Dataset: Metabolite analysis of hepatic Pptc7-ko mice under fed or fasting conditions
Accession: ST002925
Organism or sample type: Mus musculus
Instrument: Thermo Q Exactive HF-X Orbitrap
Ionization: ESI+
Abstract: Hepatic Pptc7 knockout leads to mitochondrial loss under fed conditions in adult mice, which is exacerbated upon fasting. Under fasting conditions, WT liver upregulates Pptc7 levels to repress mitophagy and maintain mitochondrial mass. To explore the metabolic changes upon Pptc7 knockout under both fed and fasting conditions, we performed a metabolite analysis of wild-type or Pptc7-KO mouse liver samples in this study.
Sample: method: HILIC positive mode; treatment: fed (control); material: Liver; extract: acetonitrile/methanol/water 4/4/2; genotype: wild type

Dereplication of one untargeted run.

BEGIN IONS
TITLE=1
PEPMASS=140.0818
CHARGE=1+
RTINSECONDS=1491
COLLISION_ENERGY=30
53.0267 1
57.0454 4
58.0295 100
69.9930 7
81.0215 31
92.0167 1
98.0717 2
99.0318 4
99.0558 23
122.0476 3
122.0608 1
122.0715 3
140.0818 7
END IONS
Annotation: Composition C6H10N3O+; not identified further.
Peaks: 57.0454 C2H5N2+ (C4H5NO lost) | 58.0295 C2H4NO+ (C4H6N2 lost) | 81.0215 C4H3NO+• | 99.0558 C4H7N2O+ (C2H3N lost) | 140.0818 precursor
Chance of each structure for C6H9N3O [M+H]+: 2-methoxy-4,6-dimethyl-1,3,5-triazine, COc1nc(C)nc(C)n1 (11%) | not listed (89%)

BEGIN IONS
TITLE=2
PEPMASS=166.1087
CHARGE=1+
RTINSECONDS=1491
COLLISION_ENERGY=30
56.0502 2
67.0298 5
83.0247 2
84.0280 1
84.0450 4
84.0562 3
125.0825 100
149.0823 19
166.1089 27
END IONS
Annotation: Composition C7H12N5+; not identified further.
Peaks: 67.0298 C3H3N2+ (C4H9N3 lost) | 125.0825 C5H9N4+ (C2H3N lost) | 149.0823 C7H9N4+ (NH3 lost) | 166.1089 precursor

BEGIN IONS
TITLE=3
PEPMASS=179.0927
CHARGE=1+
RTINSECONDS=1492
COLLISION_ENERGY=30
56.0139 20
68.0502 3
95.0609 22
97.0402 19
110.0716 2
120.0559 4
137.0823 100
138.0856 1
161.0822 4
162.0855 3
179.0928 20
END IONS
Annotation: Composition C8H11N4O+; not identified further.
Peaks: 56.0139 C2H2NO+ (C6H9N3 lost) | 95.0609 C5H7N2+ (C3H4N2O lost) | 97.0402 C4H5N2O+ (C4H6N2 lost) | 120.0559 C6H6N3+ (C2H5NO lost) | 137.0823 C6H9N4+ (C2H2O lost) | 179.0928 precursor

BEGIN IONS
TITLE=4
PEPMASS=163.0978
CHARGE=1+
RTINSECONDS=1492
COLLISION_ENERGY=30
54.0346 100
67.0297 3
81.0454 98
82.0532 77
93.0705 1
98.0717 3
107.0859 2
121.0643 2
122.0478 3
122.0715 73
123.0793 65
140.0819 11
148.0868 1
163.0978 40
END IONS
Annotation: Composition C8H11N4+; not identified further.
Peaks: 54.0346 C3H4N+ (C5H7N3 lost) | 81.0454 C4H5N2+ (C4H6N2 lost) | 122.0715 C6H8N3+ (C2H3N lost) | 123.0793 C6H9N3+• | 163.0978 precursor

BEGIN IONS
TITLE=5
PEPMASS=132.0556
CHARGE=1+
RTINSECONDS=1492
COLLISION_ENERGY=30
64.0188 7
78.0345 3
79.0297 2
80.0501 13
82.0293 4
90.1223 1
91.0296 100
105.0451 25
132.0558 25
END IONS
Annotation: Composition C7H6N3+; not identified further.
Peaks: 64.0188 C4H2N+ (C3H4N2 lost) | 91.0296 C5H3N2+ (C2H3N lost) | 105.0451 C6H5N2+ (HCN lost) | 132.0558 precursor

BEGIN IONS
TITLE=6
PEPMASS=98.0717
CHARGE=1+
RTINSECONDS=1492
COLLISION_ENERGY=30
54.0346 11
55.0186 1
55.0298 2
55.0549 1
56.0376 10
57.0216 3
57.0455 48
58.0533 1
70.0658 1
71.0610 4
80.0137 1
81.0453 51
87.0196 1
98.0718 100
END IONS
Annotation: Composition C4H8N3+; not identified further.
Peaks: 54.0346 C3H4N+ (CH4N2 lost) | 55.0298 C2H3N2+ (C2H5N lost) | 57.0455 C2H5N2+ (C2H3N lost) | 71.0610 C3H7N2+ (HCN lost) | 81.0453 C4H5N2+ (NH3 lost) | 98.0718 precursor

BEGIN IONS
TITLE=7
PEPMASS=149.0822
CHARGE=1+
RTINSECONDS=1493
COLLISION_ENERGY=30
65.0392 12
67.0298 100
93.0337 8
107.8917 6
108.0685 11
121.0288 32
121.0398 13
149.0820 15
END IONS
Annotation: Composition C7H9N4+; not identified further.
Peaks: 65.0392 C5H5+ (C2H4N4 lost) | 67.0298 C3H3N2+ (C4H6N2 lost) | 108.0685 C6H8N2+• | 149.0820 precursor
Chance of each structure for C7H8N4 [M+H]+: (2,6-dimethylpyrimidin-4-yl)cyanamide, Cc1cc(NC#N)nc(C)n1 (40%) | 5,7-dimethyl-[1,2,4]triazolo[1,5-a]pyrimidine, Cc1cc(C)n2ncnc2n1 (8%) | (4,6-Dimethylpyrimidin-2-yl)cyanamide, Cc1cc(C)nc(NC#N)n1 (6%) | not listed (46%)

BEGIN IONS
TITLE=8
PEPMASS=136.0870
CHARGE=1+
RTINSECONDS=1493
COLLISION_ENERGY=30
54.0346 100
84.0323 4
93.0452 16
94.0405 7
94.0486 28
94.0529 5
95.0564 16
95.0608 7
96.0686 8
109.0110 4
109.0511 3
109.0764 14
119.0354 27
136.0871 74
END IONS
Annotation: Composition C7H10N3+; not identified further.
Peaks: 54.0346 C3H4N+ (C4H6N2 lost) | 93.0452 C5H5N2+ (C2H5N lost) | 94.0405 C4H4N3+ (C3H6 lost) | 95.0608 C5H7N2+ (C2H3N lost) | 109.0764 C6H9N2+ (HCN lost) | 136.0871 precursor
Chance of each structure for C7H9N3 [M+H]+: 3-(2-Methyl-1H-imidazol-1-yl)propanenitrile, Cc1nccn1CCC#N (11%) | not listed (89%)

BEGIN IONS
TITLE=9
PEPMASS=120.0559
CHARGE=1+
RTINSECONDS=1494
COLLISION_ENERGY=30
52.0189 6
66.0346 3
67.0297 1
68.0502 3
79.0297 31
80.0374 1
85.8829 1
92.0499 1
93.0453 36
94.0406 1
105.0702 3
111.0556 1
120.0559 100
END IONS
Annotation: Composition C6H6N3+; not identified further.
Peaks: 52.0189 C3H2N+ (C3H4N2 lost) | 66.0346 C4H4N+ (C2H2N2 lost) | 79.0297 C4H3N2+ (C2H3N lost) | 93.0453 C5H5N2+ (HCN lost) | 120.0559 precursor

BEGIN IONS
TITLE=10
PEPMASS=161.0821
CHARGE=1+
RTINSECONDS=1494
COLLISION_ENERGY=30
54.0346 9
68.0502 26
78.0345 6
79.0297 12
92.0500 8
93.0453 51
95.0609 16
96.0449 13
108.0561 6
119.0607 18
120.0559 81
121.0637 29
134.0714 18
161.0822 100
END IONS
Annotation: Composition C8H9N4+; not identified further.
Peaks: 54.0346 C3H4N+ (C5H5N3 lost) | 68.0502 C4H6N+ (C4H3N3 lost) | 78.0345 C5H4N+ (C3H5N3 lost) | 79.0297 C4H3N2+ (C4H6N2 lost) | 92.0500 C6H6N+ (C2H3N3 lost) | 93.0453 C5H5N2+ (C3H4N2 lost) | 95.0609 C5H7N2+ (C3H2N2 lost) | 108.0561 C5H6N3+ (C3H3N lost) | 119.0607 C7H7N2+ (CH2N2 lost) | 120.0559 C6H6N3+ (C2H3N lost) | 121.0637 C6H7N3+• | 134.0714 C7H8N3+ (HCN lost) | 161.0822 precursor

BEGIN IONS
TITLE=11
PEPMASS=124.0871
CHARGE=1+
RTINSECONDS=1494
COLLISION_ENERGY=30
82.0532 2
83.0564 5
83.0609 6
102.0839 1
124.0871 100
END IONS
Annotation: Composition C6H10N3+; not identified further.
Peaks: 83.0609 C4H7N2+ (C2H3N lost) | 124.0871 precursor

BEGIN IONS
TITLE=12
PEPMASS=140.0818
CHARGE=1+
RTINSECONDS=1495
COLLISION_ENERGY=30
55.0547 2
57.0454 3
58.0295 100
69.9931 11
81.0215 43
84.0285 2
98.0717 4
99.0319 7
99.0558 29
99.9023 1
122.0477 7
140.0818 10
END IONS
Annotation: Composition C6H10N3O+; not identified further.
Peaks: 58.0295 C2H4NO+ (C4H6N2 lost) | 81.0215 C4H3NO+• | 99.0558 C4H7N2O+ (C2H3N lost) | 140.0818 precursor
Chance of each structure for C6H9N3O [M+H]+: 2-methoxy-4,6-dimethyl-1,3,5-triazine, COc1nc(C)nc(C)n1 (11%) | not listed (89%)

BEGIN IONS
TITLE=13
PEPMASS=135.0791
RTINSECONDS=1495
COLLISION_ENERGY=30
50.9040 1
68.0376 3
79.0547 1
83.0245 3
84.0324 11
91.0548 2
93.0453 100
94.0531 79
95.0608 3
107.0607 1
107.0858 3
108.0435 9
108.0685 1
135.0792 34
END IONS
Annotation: Unknown.

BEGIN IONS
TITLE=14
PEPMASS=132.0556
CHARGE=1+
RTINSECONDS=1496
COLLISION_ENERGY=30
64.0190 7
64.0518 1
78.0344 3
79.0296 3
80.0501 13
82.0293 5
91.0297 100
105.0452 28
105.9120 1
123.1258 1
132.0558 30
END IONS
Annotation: Composition C7H6N3+; not identified further.
Peaks: 64.0190 C4H2N+ (C3H4N2 lost) | 91.0297 C5H3N2+ (C2H3N lost) | 105.0452 C6H5N2+ (HCN lost) | 132.0558 precursor

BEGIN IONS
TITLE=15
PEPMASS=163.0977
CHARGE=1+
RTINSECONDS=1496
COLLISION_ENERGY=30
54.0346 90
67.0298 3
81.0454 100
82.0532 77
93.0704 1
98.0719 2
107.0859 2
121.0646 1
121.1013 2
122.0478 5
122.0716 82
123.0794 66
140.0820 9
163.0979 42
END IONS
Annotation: Composition C8H11N4+; not identified further.
Peaks: 54.0346 C3H4N+ (C5H7N3 lost) | 81.0454 C4H5N2+ (C4H6N2 lost) | 122.0716 C6H8N3+ (C2H3N lost) | 123.0794 C6H9N3+• | 163.0979 precursor

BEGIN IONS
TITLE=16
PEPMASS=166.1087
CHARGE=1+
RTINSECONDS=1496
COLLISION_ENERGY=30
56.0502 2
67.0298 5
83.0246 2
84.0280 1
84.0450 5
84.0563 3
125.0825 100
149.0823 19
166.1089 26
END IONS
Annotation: Composition C7H12N5+; not identified further.
Peaks: 67.0298 C3H3N2+ (C4H9N3 lost) | 125.0825 C5H9N4+ (C2H3N lost) | 149.0823 C7H9N4+ (NH3 lost) | 166.1089 precursor

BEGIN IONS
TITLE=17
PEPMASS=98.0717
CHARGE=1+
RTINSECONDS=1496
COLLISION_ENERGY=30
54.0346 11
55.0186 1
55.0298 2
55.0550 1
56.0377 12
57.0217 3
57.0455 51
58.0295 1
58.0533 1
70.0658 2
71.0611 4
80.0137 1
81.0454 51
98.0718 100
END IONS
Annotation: Composition C4H8N3+; not identified further.
Peaks: 54.0346 C3H4N+ (CH4N2 lost) | 57.0455 C2H5N2+ (C2H3N lost) | 71.0611 C3H7N2+ (HCN lost) | 81.0454 C4H5N2+ (NH3 lost) | 98.0718 precursor

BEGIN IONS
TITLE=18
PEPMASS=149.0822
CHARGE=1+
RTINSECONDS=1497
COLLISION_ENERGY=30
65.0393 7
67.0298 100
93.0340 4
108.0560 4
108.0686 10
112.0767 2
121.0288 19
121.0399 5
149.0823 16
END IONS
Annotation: Composition C7H9N4+; not identified further.
Peaks: 65.0393 C5H5+ (C2H4N4 lost) | 67.0298 C3H3N2+ (C4H6N2 lost) | 108.0686 C6H8N2+• | 149.0823 precursor

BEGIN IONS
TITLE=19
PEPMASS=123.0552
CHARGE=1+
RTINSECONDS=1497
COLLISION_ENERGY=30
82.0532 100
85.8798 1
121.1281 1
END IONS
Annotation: Composition C6H7N2O+; not identified further.

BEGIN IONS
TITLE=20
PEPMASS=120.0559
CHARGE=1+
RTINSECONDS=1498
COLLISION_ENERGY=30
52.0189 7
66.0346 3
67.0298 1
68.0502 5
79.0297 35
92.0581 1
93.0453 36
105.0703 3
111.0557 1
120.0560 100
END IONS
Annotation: Composition C6H6N3+; not identified further.
Peaks: 52.0189 C3H2N+ (C3H4N2 lost) | 66.0346 C4H4N+ (C2H2N2 lost) | 79.0297 C4H3N2+ (C2H3N lost) | 93.0453 C5H5N2+ (HCN lost) | 120.0560 precursor

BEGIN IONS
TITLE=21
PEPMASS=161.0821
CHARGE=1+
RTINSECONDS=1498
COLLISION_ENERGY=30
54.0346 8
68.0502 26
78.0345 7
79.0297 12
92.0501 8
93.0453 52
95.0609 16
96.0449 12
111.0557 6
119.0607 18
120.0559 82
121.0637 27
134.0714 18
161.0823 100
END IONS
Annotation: Composition C8H9N4+; not identified further.
Peaks: 54.0346 C3H4N+ (C5H5N3 lost) | 68.0502 C4H6N+ (C4H3N3 lost) | 78.0345 C5H4N+ (C3H5N3 lost) | 79.0297 C4H3N2+ (C4H6N2 lost) | 92.0501 C6H6N+ (C2H3N3 lost) | 93.0453 C5H5N2+ (C3H4N2 lost) | 95.0609 C5H7N2+ (C3H2N2 lost) | 119.0607 C7H7N2+ (CH2N2 lost) | 120.0559 C6H6N3+ (C2H3N lost) | 121.0637 C6H7N3+• | 134.0714 C7H8N3+ (HCN lost) | 161.0823 precursor

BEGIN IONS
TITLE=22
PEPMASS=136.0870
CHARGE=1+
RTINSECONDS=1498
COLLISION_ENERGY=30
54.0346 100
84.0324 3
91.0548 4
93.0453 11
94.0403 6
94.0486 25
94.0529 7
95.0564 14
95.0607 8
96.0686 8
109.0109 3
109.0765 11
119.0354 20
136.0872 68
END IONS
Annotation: Composition C7H10N3+; not identified further.
Peaks: 54.0346 C3H4N+ (C4H6N2 lost) | 93.0453 C5H5N2+ (C2H5N lost) | 94.0403 C4H4N3+ (C3H6 lost) | 95.0607 C5H7N2+ (C2H3N lost) | 109.0765 C6H9N2+ (HCN lost) | 136.0872 precursor
Chance of each structure for C7H9N3 [M+H]+: 3-(2-Methyl-1H-imidazol-1-yl)propanenitrile, Cc1nccn1CCC#N (11%) | not listed (89%)

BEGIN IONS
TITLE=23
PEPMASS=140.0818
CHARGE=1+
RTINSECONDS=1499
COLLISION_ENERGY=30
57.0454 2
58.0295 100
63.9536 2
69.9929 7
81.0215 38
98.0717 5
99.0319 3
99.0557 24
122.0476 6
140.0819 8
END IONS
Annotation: Composition C6H10N3O+; not identified further.
Peaks: 58.0295 C2H4NO+ (C4H6N2 lost) | 81.0215 C4H3NO+• | 98.0717 C4H8N3+ (C2H2O lost) | 99.0557 C4H7N2O+ (C2H3N lost) | 140.0819 precursor
Chance of each structure for C6H9N3O [M+H]+: 2-methoxy-4,6-dimethyl-1,3,5-triazine, COc1nc(C)nc(C)n1 (11%) | not listed (89%)

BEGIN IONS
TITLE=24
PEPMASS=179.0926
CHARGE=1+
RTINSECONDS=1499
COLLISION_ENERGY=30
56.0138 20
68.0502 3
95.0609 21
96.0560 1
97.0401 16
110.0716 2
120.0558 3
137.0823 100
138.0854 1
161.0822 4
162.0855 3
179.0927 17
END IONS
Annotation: Composition C8H11N4O+; not identified further.
Peaks: 56.0138 C2H2NO+ (C6H9N3 lost) | 95.0609 C5H7N2+ (C3H4N2O lost) | 97.0401 C4H5N2O+ (C4H6N2 lost) | 137.0823 C6H9N4+ (C2H2O lost) | 179.0927 precursor

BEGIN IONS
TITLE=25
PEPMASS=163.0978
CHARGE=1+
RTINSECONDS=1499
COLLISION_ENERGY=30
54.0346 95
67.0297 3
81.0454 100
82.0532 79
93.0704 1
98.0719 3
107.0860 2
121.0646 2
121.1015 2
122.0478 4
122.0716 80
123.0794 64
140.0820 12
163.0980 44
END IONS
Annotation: Composition C8H11N4+; not identified further.
Peaks: 54.0346 C3H4N+ (C5H7N3 lost) | 81.0454 C4H5N2+ (C4H6N2 lost) | 122.0716 C6H8N3+ (C2H3N lost) | 123.0794 C6H9N3+• | 163.0980 precursor

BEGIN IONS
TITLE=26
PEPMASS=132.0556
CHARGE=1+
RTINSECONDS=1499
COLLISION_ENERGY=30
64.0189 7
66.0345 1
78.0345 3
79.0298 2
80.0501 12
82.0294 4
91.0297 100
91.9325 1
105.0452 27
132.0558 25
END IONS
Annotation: Composition C7H6N3+; not identified further.
Peaks: 64.0189 C4H2N+ (C3H4N2 lost) | 91.0297 C5H3N2+ (C2H3N lost) | 105.0452 C6H5N2+ (HCN lost) | 132.0558 precursor

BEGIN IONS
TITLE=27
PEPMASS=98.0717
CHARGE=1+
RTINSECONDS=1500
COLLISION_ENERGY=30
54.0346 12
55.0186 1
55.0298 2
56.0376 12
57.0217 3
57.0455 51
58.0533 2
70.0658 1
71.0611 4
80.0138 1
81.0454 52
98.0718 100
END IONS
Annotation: Composition C4H8N3+; not identified further.
Peaks: 54.0346 C3H4N+ (CH4N2 lost) | 57.0455 C2H5N2+ (C2H3N lost) | 71.0611 C3H7N2+ (HCN lost) | 81.0454 C4H5N2+ (NH3 lost) | 98.0718 precursor
